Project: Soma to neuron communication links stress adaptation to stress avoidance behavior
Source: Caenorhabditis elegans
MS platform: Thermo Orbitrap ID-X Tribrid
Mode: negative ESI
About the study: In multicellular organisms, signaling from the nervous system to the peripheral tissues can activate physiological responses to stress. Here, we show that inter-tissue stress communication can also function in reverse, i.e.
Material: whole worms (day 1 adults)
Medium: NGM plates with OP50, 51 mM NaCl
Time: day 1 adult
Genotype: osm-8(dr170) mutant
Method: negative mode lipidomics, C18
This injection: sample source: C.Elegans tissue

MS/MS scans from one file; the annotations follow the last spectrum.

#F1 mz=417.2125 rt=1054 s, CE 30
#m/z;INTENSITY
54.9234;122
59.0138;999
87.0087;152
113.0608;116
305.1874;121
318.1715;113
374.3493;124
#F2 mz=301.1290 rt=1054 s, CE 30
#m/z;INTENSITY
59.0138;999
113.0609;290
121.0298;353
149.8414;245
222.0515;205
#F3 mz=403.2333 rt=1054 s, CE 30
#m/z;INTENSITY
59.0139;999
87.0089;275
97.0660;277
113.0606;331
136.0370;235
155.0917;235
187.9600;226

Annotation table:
F1 (417.2125): Composition C20H33O9-; not identified further.
Peaks:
  m/z 59.0138 C2H3O2-
  m/z 87.0087 C3H3O3-
  m/z 113.0608 C6H9O2-
F2 (301.1290): Composition C14H21O7-; not identified further.
Peaks:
  m/z 59.0138 C2H3O2-
  m/z 113.0609 C6H9O2-
  m/z 121.0298 C7H5O2-
F3 (403.2333): Composition C20H35O8-; not identified further. Estimated probability 0.98.
Peaks:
  m/z 59.0139 C2H3O2-
  m/z 87.0089 C3H3O3-
  m/z 97.0660 C6H9O-
  m/z 113.0606 C6H9O2-
